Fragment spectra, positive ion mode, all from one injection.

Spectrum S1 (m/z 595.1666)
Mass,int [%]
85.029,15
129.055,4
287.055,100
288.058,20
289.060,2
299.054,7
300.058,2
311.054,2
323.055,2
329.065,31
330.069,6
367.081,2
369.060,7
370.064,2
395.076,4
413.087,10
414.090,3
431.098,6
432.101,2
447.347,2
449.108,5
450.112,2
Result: Composition C27H31O15+; not identified further. Class: Flavonoids. (p = 1.00). Retention time: 159 s.
Peaks: m/z 449.108 C21H21O11+ (C6H10O4 lost); m/z 431.098 C21H19O10+ (C6H12O5 lost); m/z 413.087 C21H17O9+ (C6H14O6 lost); m/z 369.060 C19H13O8+; m/z 329.065 C17H13O7+; m/z 299.054 C16H11O6+; m/z 287.055 C15H11O6+; m/z 85.029 C4H5O2+

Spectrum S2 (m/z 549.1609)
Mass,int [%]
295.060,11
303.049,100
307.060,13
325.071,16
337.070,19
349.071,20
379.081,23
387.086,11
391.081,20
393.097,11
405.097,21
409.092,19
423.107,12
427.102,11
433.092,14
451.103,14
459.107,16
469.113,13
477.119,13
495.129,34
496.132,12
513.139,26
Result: Likely formula C26H28O13 ([M+H]+, ion C26H29O13+). Class: Flavonoids. (p = 1.00). Retention time: 161 s.
Peaks: m/z 513.139 C26H25O11+ (2 H2O lost); m/z 495.129 C26H23O10+ (3 H2O lost); m/z 477.119 C26H21O9+ (H8O4 lost); m/z 469.113 C24H21O10+ (C2H8O3 lost); m/z 459.107 C26H19O8+ (H10O5 lost); m/z 451.103 C24H19O9+ (C2H10O4 lost); m/z 433.092 C24H17O8+ (C2H12O5 lost); m/z 427.102 C22H19O9+ (C4H10O4 lost); m/z 423.107 C23H19O8+ (C3H10O5 lost); m/z 405.097 C23H17O7+ (C3H12O6 lost); m/z 387.086 C23H15O6+ (C3H14O7 lost); m/z 337.070 C19H13O6+; m/z 325.071 C18H13O6+; m/z 307.060 C18H11O5+; m/z 303.049 C15H11O7+; m/z 295.060 C17H11O5+
Structure candidates for C26H28O13 [M+H]+, most likely first: 6% CC1OC(c2c(O)c(C3OCC(O)C(O)C3O)c3oc(-c4ccc(O)cc4)cc(=O)c3c2O)C(O)C(O)C1O (in silico); 4% CC1OC(c2c(O)c(C3OCC(O)C(O)C3O)c(O)c3c(=O)cc(-c4ccc(O)cc4)oc23)C(O)C(O)C1O (in silico); 90% none of these

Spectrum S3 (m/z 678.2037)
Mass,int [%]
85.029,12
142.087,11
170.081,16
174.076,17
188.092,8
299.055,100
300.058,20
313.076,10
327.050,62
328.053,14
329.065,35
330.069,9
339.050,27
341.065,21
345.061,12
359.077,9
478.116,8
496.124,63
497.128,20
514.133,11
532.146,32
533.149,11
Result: Likely formula C31H35NO16 ([M+H]+, ion C31H36NO16+). (p = 0.91). Retention time: 161 s.
Peaks: m/z 532.146 C25H26NO12+ (C6H10O4 lost); m/z 514.133 C25H24NO11+ (C6H12O5 lost); m/z 496.124 C25H22NO10+ (C6H14O6 lost); m/z 359.077 C18H15O8+; m/z 345.061 C17H13O8+; m/z 341.065 C18H13O7+; m/z 339.050 C18H11O7+; m/z 329.065 C17H13O7+; m/z 327.050 C17H11O7+; m/z 313.076 C10H17O11+; m/z 299.055 C16H11O6+; m/z 188.092 C8H14NO4+; m/z 174.076 C7H12NO4+; m/z 170.081 C8H12NO3+; m/z 142.087 C7H12NO2+

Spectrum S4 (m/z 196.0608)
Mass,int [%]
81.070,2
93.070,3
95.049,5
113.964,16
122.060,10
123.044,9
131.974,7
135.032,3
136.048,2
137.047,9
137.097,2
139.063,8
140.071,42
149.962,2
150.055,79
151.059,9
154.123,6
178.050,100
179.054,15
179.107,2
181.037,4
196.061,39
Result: Likely formula C9H9NO4 ([M+H]+, ion C9H10NO4+). (p = 0.98). Retention time: 162 s.
Peaks: m/z 196.061 C9H10NO4+ (precursor); m/z 178.050 C9H8NO3+ (H2O lost); m/z 150.055 C8H8NO2+ (CH2O2 lost); m/z 140.071 C7H10NO2+ (C2O2 lost); m/z 123.044 C7H7O2+ (C2H3NO2 lost); m/z 122.060 C7H8NO+ (C2H2O3 lost); m/z 95.049 C6H7O+ (C3H3NO3 lost)
Structure candidates for C9H9NO4 [M+H]+, most likely first: 42% 2-Hydroxy-7-methoxy-2H-1,4-benzoxazin-3(4H)-one, COc1ccc2c(c1)OC(O)C(=O)N2; 58% none of these

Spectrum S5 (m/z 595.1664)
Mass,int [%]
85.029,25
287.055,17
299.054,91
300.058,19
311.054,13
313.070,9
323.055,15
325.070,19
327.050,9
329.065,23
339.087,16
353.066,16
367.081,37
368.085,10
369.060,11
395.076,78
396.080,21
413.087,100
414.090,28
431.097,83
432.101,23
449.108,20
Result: Composition C27H31O15+; not identified further. (p = 1.00). Retention time: 164 s.
Peaks: m/z 449.108 C21H21O11+ (C6H10O4 lost); m/z 431.097 C21H19O10+ (C6H12O5 lost); m/z 413.087 C21H17O9+ (C6H14O6 lost); m/z 369.060 C19H13O8+; m/z 367.081 C20H15O7+; m/z 353.066 C19H13O7+; m/z 339.087 C19H15O6+; m/z 329.065 C17H13O7+; m/z 327.050 C17H11O7+; m/z 325.070 C18H13O6+; m/z 323.055 C18H11O6+; m/z 313.070 C17H13O6+; m/z 311.054 C17H11O6+; m/z 299.054 C16H11O6+; m/z 287.055 C15H11O6+; m/z 85.029 C4H5O2+

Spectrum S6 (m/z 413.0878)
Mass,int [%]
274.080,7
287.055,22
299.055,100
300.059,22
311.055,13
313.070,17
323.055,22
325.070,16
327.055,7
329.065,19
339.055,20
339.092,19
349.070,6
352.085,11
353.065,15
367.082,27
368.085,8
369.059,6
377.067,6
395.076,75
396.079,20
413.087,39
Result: Composition C21H17O9+; not identified further. (p = 0.99). Retention time: 166 s.
Peaks: m/z 413.087 C21H17O9+ (precursor); m/z 395.076 C21H15O8+ (H2O lost); m/z 377.067 C21H13O7+ (2 H2O lost); m/z 367.082 C20H15O7+ (CH2O2 lost); m/z 353.065 C19H13O7+ (C2H4O2 lost); m/z 349.070 C20H13O6+ (CH2O2 + H2O lost); m/z 329.065 C17H13O7+ (C4H4O2 lost); m/z 325.070 C18H13O6+ (C3H4O3 lost); m/z 323.055 C18H11O6+ (C3H6O3 lost); m/z 313.070 C17H13O6+ (C4H4O3 lost); m/z 311.055 C17H11O6+ (C4H6O3 lost); m/z 299.055 C16H11O6+ (C5H6O3 lost); m/z 287.055 C15H11O6+ (C6H6O3 lost)

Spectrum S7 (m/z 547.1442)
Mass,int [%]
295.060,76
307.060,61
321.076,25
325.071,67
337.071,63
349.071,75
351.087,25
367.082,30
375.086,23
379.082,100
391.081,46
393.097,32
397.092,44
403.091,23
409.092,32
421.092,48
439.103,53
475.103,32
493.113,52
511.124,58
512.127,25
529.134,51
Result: Likely formula C26H26O13 ([M+H]+, ion C26H27O13+). Class: Flavonoids. (p = 0.80). Retention time: 169 s.
Peaks: m/z 529.134 C26H25O12+ (H2O lost); m/z 511.124 C26H23O11+ (2 H2O lost); m/z 493.113 C26H21O10+ (3 H2O lost); m/z 475.103 C26H19O9+ (H8O4 lost); m/z 439.103 C23H19O9+ (C3H8O4 lost); m/z 421.092 C23H17O8+ (C3H10O5 lost); m/z 409.092 C22H17O8+ (C4H10O5 lost); m/z 397.092 C21H17O8+ (C5H10O5 lost); m/z 393.097 C22H17O7+ (C4H10O6 lost); m/z 379.082 C21H15O7+ (C5H12O6 lost); m/z 367.082 C20H15O7+ (C6H12O6 lost); m/z 351.087 C20H15O6+ (C6H12O7 lost); m/z 349.071 C20H13O6+ (C6H14O7 lost); m/z 337.071 C19H13O6+; m/z 325.071 C18H13O6+; m/z 321.076 C19H13O5+; m/z 307.060 C18H11O5+; m/z 295.060 C17H11O5+

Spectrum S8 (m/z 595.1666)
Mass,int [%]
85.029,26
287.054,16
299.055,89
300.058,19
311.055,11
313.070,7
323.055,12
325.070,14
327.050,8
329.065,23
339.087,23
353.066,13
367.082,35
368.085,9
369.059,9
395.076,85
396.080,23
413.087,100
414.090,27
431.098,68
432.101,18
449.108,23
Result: Composition C27H31O15+; not identified further. (p = 1.00). Retention time: 170 s.
Peaks: m/z 449.108 C21H21O11+ (C6H10O4 lost); m/z 431.098 C21H19O10+ (C6H12O5 lost); m/z 413.087 C21H17O9+ (C6H14O6 lost); m/z 369.059 C19H13O8+; m/z 367.082 C20H15O7+; m/z 353.066 C19H13O7+; m/z 339.087 C19H15O6+; m/z 329.065 C17H13O7+; m/z 327.050 C17H11O7+; m/z 325.070 C18H13O6+; m/z 323.055 C18H11O6+; m/z 313.070 C17H13O6+; m/z 311.055 C17H11O6+; m/z 299.055 C16H11O6+; m/z 287.054 C15H11O6+; m/z 85.029 C4H5O2+

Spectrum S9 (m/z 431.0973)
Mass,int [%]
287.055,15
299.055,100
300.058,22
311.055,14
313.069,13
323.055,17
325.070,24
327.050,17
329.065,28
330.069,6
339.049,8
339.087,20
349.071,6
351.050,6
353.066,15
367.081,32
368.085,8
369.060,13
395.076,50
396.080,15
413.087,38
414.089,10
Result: Level 3: related to the [M+H-H2O]+ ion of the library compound, O=C1c2c(O)cc(O)cc2OC(c2ccc(O)c(OC3OC(CO)C(O)C(O)C3O)c2)C1O, with -H2O (-18.0106 Da). Ion formula C21H19O10+. The formula is firmer than the structure. Co-elutes with S8, which gives this ion as a fragment: possibly formed in the source. Retention time: 170 s.
Peaks: m/z 413.087 C21H17O9+ (H2O lost); m/z 395.076 C21H15O8+ (2 H2O lost); m/z 367.081 C20H15O7+ (CH2O2 + H2O lost); m/z 353.066 C19H13O7+ (C2H6O3 lost); m/z 349.071 C20H13O6+ (CH6O4 lost); m/z 339.087 C19H15O6+ (C2H4O4 lost); m/z 329.065 C17H13O7+ (C4H6O3 lost); m/z 327.050 C17H11O7+ (C4H8O3 lost); m/z 325.070 C18H13O6+ (C3H6O4 lost); m/z 311.055 C17H11O6+ (C4H8O4 lost); m/z 299.055 C16H11O6+ (C5H8O4 lost); m/z 287.055 C15H11O6+ (C6H8O4 lost)

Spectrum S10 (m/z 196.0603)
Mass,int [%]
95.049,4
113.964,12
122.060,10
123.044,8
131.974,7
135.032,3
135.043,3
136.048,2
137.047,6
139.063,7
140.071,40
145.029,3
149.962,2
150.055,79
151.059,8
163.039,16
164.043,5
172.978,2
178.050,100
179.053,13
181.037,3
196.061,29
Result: Likely formula C9H9NO4 ([M+H]+, ion C9H10NO4+). (p = 0.98). Retention time: 171 s.
Peaks: m/z 196.061 C9H10NO4+ (precursor); m/z 178.050 C9H8NO3+ (H2O lost); m/z 150.055 C8H8NO2+ (CH2O2 lost); m/z 140.071 C7H10NO2+ (C2O2 lost); m/z 123.044 C7H7O2+ (C2H3NO2 lost); m/z 122.060 C7H8NO+ (C2H2O3 lost); m/z 95.049 C6H7O+ (C3H3NO3 lost)
Structure candidates for C9H9NO4 [M+H]+, most likely first: 42% 2-Hydroxy-7-methoxy-2H-1,4-benzoxazin-3(4H)-one, COc1ccc2c(c1)OC(O)C(=O)N2; 58% none of these

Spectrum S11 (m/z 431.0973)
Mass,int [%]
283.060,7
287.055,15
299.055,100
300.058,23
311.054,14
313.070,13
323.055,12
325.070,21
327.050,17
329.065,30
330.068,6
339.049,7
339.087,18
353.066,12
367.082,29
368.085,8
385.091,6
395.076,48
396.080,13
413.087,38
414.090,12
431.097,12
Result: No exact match. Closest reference: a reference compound, O=C1c2c(O)cc(O)cc2OC(c2ccc(O)c(OC3OC(CO)C(O)C(O)C3O)c2)C1O ([M+H-H2O]+ 449.1078), shifted by -18.0106 (-H2O). Ion formula C21H19O10+. The scaffold is a hypothesis. Retention time: 176 s.
Peaks: m/z 431.097 C21H19O10+ (precursor); m/z 413.087 C21H17O9+ (H2O lost); m/z 395.076 C21H15O8+ (2 H2O lost); m/z 367.082 C20H15O7+ (CH2O2 + H2O lost); m/z 353.066 C19H13O7+ (C2H6O3 lost); m/z 339.087 C19H15O6+ (C2H4O4 lost); m/z 329.065 C17H13O7+ (C4H6O3 lost); m/z 327.050 C17H11O7+ (C4H8O3 lost); m/z 325.070 C18H13O6+ (C3H6O4 lost); m/z 313.070 C17H13O6+ (C4H6O4 lost); m/z 311.054 C17H11O6+ (C4H8O4 lost); m/z 299.055 C16H11O6+ (C5H8O4 lost); m/z 287.055 C15H11O6+ (C6H8O4 lost); m/z 283.060 C16H11O5+ (C5H8O5 lost)

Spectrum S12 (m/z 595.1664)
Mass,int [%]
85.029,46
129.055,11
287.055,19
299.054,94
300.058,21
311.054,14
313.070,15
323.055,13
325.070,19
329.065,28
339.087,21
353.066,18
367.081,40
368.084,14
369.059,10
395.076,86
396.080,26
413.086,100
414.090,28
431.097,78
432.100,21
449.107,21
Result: Composition C27H31O15+; not identified further. (p = 1.00). Retention time: 176 s.
Peaks: m/z 449.107 C21H21O11+ (C6H10O4 lost); m/z 431.097 C21H19O10+ (C6H12O5 lost); m/z 413.086 C21H17O9+ (C6H14O6 lost); m/z 367.081 C20H15O7+; m/z 353.066 C19H13O7+; m/z 339.087 C19H15O6+; m/z 329.065 C17H13O7+; m/z 325.070 C18H13O6+; m/z 323.055 C18H11O6+; m/z 313.070 C17H13O6+; m/z 311.054 C17H11O6+; m/z 299.054 C16H11O6+; m/z 287.055 C15H11O6+; m/z 129.055 C6H9O3+; m/z 85.029 C4H5O2+

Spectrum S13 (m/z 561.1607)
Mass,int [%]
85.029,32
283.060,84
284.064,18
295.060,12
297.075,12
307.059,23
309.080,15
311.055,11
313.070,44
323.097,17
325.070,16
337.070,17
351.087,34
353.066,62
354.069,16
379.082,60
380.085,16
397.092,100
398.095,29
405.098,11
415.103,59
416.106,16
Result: cassiaoccidentalin A, CC1OC(c2c(O)cc3oc(-c4ccc(O)cc4)cc(=O)c3c2O)C(OC2OC(C)C(O)C(O)C2O)C(=O)C1O or a close isomer (C27H28O13, [M+H]+). Class: Flavonoids. (p = 0.91). Retention time: 178 s.
Peaks: m/z 415.103 C21H19O9+ (C6H10O4 lost); m/z 397.092 C21H17O8+ (C6H12O5 lost); m/z 379.082 C21H15O7+ (C6H14O6 lost); m/z 353.066 C19H13O7+; m/z 351.087 C20H15O6+; m/z 337.070 C19H13O6+; m/z 325.070 C18H13O6+; m/z 323.097 C12H19O10+; m/z 313.070 C17H13O6+; m/z 311.055 C17H11O6+; m/z 307.059 C18H11O5+; m/z 297.075 C17H13O5+; m/z 295.060 C17H11O5+; m/z 283.060 C16H11O5+; m/z 85.029 C4H5O2+
Structure candidates for C27H28O13 [M+H]+, most likely first: 17% cassiaoccidentalin A, CC1OC(c2c(O)cc3oc(-c4ccc(O)cc4)cc(=O)c3c2O)C(OC2OC(C)C(O)C(O)C2O)C(=O)C1O; 4% CC1OC(c2c(O)cc(O)c3c(=O)cc(-c4ccc(O)cc4)oc23)C(OC2OC(C)C(O)C(O)C2O)C(=O)C1O; 79% none of these

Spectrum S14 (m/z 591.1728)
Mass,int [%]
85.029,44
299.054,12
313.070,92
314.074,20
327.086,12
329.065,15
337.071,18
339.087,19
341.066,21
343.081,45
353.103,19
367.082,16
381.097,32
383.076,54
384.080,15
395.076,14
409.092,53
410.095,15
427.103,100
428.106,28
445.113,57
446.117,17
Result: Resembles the [M+H]+ spectrum of Cassiaoccidentalin A (CC1OC(c2c(O)cc3oc(-c4ccc(O)cc4)cc(=O)c3c2O)C(OC2OC(C)C(O)C(O)C2O)C(=O)C1O, m/z 561.1603); the precursor differs by +CH2O. Likely C28H30O14, observed as [M+H]+. Treat the relationship as a lead only. Retention time: 181 s.
Peaks: m/z 445.113 C22H21O10+ (C6H10O4 lost); m/z 427.103 C22H19O9+ (C6H12O5 lost); m/z 409.092 C22H17O8+ (C6H14O6 lost); m/z 383.076 C20H15O8+; m/z 381.097 C21H17O7+; m/z 367.082 C20H15O7+; m/z 353.103 C20H17O6+; m/z 343.081 C18H15O7+; m/z 341.066 C18H13O7+; m/z 339.087 C19H15O6+; m/z 337.071 C19H13O6+; m/z 329.065 C17H13O7+; m/z 327.086 C18H15O6+; m/z 313.070 C17H13O6+; m/z 299.054 C16H11O6+; m/z 85.029 C4H5O2+

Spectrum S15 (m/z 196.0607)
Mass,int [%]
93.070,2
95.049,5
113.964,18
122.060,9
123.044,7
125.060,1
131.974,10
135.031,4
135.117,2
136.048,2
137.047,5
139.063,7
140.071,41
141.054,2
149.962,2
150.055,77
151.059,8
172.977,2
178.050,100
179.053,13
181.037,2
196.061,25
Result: Likely formula C9H9NO4 ([M+H]+, ion C9H10NO4+). (p = 0.98). Retention time: 182 s.
Peaks: m/z 196.061 C9H10NO4+ (precursor); m/z 178.050 C9H8NO3+ (H2O lost); m/z 150.055 C8H8NO2+ (CH2O2 lost); m/z 140.071 C7H10NO2+ (C2O2 lost); m/z 123.044 C7H7O2+ (C2H3NO2 lost); m/z 122.060 C7H8NO+ (C2H2O3 lost); m/z 95.049 C6H7O+ (C3H3NO3 lost)
Structure candidates for C9H9NO4 [M+H]+, most likely first: 42% 2-Hydroxy-7-methoxy-2H-1,4-benzoxazin-3(4H)-one, COc1ccc2c(c1)OC(O)C(=O)N2; 58% none of these

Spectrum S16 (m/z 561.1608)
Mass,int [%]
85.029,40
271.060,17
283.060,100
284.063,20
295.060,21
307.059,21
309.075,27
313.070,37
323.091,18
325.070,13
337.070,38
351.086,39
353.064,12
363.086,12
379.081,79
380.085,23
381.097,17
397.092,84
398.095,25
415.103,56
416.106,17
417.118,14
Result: cassiaoccidentalin A, CC1OC(c2c(O)cc3oc(-c4ccc(O)cc4)cc(=O)c3c2O)C(OC2OC(C)C(O)C(O)C2O)C(=O)C1O or a close isomer (C27H28O13, [M+H]+). Class: Flavonoids. (p = 0.92). Retention time: 184 s.
Peaks: m/z 417.118 C21H21O9+ (C6H8O4 lost); m/z 415.103 C21H19O9+ (C6H10O4 lost); m/z 397.092 C21H17O8+ (C6H12O5 lost); m/z 381.097 C21H17O7+ (C6H12O6 lost); m/z 379.081 C21H15O7+ (C6H14O6 lost); m/z 363.086 C21H15O6+ (C6H14O7 lost); m/z 353.064 C19H13O7+; m/z 351.086 C20H15O6+; m/z 337.070 C19H13O6+; m/z 325.070 C18H13O6+; m/z 323.091 C19H15O5+; m/z 313.070 C17H13O6+; m/z 309.075 C18H13O5+; m/z 307.059 C18H11O5+; m/z 295.060 C17H11O5+; m/z 283.060 C16H11O5+; m/z 271.060 C15H11O5+; m/z 85.029 C4H5O2+
Structure candidates for C27H28O13 [M+H]+, most likely first: 17% cassiaoccidentalin A, CC1OC(c2c(O)cc3oc(-c4ccc(O)cc4)cc(=O)c3c2O)C(OC2OC(C)C(O)C(O)C2O)C(=O)C1O; 4% CC1OC(c2c(O)cc(O)c3c(=O)cc(-c4ccc(O)cc4)oc23)C(OC2OC(C)C(O)C(O)C2O)C(=O)C1O; 79% none of these

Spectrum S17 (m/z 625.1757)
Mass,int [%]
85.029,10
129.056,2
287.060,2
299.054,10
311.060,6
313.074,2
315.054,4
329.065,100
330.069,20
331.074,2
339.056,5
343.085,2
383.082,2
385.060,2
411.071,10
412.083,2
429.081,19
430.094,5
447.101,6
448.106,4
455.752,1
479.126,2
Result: Composition C28H33O16+; not identified further. (p = 1.00). Retention time: 187 s.
Peaks: m/z 429.081 C21H17O10+ (C7H16O6 lost); m/z 339.056 C11H15O12+; m/z 329.065 C17H13O7+; m/z 299.054 C16H11O6+; m/z 85.029 C4H5O2+

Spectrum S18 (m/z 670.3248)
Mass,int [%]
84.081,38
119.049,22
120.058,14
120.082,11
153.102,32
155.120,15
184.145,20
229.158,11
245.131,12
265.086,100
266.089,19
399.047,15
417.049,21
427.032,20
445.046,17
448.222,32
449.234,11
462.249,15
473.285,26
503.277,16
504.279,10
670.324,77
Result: Formula C35H40FN9O4 ([M+H]+), rings plus double bonds: 20. No structure assigned. Retention time: 188 s.
Peaks: m/z 670.324 C35H41FN9O4+ (precursor); m/z 462.249 C26H32N5O3+; m/z 265.086 C17H13O3+; m/z 245.131 C14H16FN3+•; m/z 184.145 C9H18N3O+; m/z 120.082 C5H11FNO+; m/z 119.049 C8H7O+; m/z 84.081 C5H10N+

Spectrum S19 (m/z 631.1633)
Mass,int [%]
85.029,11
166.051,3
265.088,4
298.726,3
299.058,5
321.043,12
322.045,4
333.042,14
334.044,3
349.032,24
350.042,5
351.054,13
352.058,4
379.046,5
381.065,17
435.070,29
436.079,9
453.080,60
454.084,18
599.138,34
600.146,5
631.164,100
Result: Likely formula C28H32O15 ([M+Na]+, ion C28H32NaO15+). (p = 0.95). Retention time: 192 s.
Peaks: m/z 631.164 C28H32NaO15+ (precursor); m/z 599.138 C27H28NaO14+ (CH4O lost); m/z 453.080 C21H18NaO10+ (C7H14O5 lost); m/z 435.070 C21H16NaO9+ (C7H16O6 lost); m/z 351.054 C10H16NaO12+; m/z 349.032 C17H10NaO7+; m/z 333.042 C10H14NaO11+; m/z 321.043 C9H14NaO11+; m/z 299.058 C7H16NaO11+; m/z 85.029 C4H5O2+

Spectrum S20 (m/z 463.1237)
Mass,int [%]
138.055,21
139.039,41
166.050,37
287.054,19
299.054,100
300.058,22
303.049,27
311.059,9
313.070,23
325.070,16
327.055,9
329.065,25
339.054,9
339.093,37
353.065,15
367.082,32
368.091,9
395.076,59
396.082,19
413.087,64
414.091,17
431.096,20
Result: Composition C22H23O11+; not identified further. (p = 0.99). Retention time: 192 s.
Peaks: m/z 431.096 C21H19O10+ (CH4O lost); m/z 413.087 C21H17O9+ (CH6O2 lost); m/z 395.076 C21H15O8+ (CH8O3 lost); m/z 367.082 C20H15O7+ (C2H8O4 lost); m/z 353.065 C19H13O7+ (C3H10O4 lost); m/z 329.065 C17H13O7+ (C5H10O4 lost); m/z 325.070 C18H13O6+ (C4H10O5 lost); m/z 313.070 C17H13O6+ (C5H10O5 lost); m/z 303.049 C15H11O7+ (C7H12O4 lost); m/z 299.054 C16H11O6+ (C6H12O5 lost); m/z 287.054 C15H11O6+ (C7H12O5 lost); m/z 139.039 C7H7O3+

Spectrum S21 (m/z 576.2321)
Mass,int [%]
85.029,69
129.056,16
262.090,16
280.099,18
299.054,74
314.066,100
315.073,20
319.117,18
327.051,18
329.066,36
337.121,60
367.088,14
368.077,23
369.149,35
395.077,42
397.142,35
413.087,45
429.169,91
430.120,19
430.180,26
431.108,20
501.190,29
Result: Not annotated. Retention time: 200 s.

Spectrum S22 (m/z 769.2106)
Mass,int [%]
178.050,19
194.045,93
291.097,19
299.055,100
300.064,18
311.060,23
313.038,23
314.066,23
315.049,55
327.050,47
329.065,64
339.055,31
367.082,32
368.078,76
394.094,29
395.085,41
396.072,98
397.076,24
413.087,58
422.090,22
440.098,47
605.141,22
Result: No confident match or formula. Retention time: 203 s.

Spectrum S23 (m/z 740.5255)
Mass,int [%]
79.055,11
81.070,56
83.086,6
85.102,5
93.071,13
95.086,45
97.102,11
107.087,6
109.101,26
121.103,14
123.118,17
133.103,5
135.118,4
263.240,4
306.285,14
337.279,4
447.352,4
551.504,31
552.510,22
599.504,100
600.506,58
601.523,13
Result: Level 3: PE 36:4 | C41H74NO8P | [M+H]+. Only the total of carbons and double bonds is known. Retention time: 218 s.
Peaks: m/z 599.504 C39H67O4+ (C2H8NO4P lost); m/z 551.504 C35H67O4+ (C6H8NO4P lost); m/z 109.101 C8H13+; m/z 107.087 C8H11+; m/z 95.086 C7H11+; m/z 93.071 C7H9+; m/z 85.102 C6H13+; m/z 83.086 C6H11+; m/z 81.070 C6H9+; m/z 79.055 C6H7+

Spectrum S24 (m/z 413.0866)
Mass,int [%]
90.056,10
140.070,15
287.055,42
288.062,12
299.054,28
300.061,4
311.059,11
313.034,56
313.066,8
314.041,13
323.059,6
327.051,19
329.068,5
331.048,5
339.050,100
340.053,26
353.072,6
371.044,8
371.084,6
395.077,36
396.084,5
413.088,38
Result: Composition C21H17O9+; not identified further. (p = 0.93). Retention time: 226 s.
Peaks: m/z 413.088 C21H17O9+ (precursor); m/z 395.077 C21H15O8+ (H2O lost); m/z 339.050 C18H11O7+ (C3H6O2 lost); m/z 327.051 C17H11O7+ (C4H6O2 lost); m/z 314.041 C16H10O7+•; m/z 313.034 C16H9O7+ (C5H8O2 lost); m/z 299.054 C16H11O6+ (C5H6O3 lost); m/z 288.062 C15H12O6+•; m/z 287.055 C15H11O6+ (C6H6O3 lost)

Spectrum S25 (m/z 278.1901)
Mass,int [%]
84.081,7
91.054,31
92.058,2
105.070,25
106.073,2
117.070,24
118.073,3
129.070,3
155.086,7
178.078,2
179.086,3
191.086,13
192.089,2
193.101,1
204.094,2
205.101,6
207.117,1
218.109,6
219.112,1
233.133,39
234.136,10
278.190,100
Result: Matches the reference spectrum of Amitriptyline. Formula C20H23N, ion [M+H]+, structure CN(C)CCC=C1c2ccccc2CCc2ccccc21. No standard was run, so an isomer is possible. Class: Benzenoids / Dibenzocycloheptenes. Retention time: 228 s.
Peaks: m/z 278.190 C20H24N+ (precursor); m/z 233.133 C18H17+ (C2H7N lost); m/z 218.109 C17H14+•; m/z 207.117 C16H15+ (C4H9N lost); m/z 205.101 C16H13+ (C4H11N lost); m/z 193.101 C15H13+ (C5H11N lost); m/z 191.086 C15H11+ (C5H13N lost); m/z 179.086 C14H11+ (C6H13N lost); m/z 155.086 C12H11+ (C8H13N lost); m/z 129.070 C10H9+ (C10H15N lost); m/z 117.070 C9H9+ (C11H15N lost); m/z 105.070 C8H9+ (C12H15N lost); m/z 91.054 C7H7+ benzyl/tropylium; m/z 84.081 C5H10N+ (C15H14 lost)

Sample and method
Source: Zea mays
Acquired on: Q-Exactive
Preparation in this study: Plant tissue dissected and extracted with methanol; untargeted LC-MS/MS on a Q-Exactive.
Extract: methanol
Material: corn plant tissue
Treatment: untreated control
Project: Corn-Bacillus Interaction V
Tags: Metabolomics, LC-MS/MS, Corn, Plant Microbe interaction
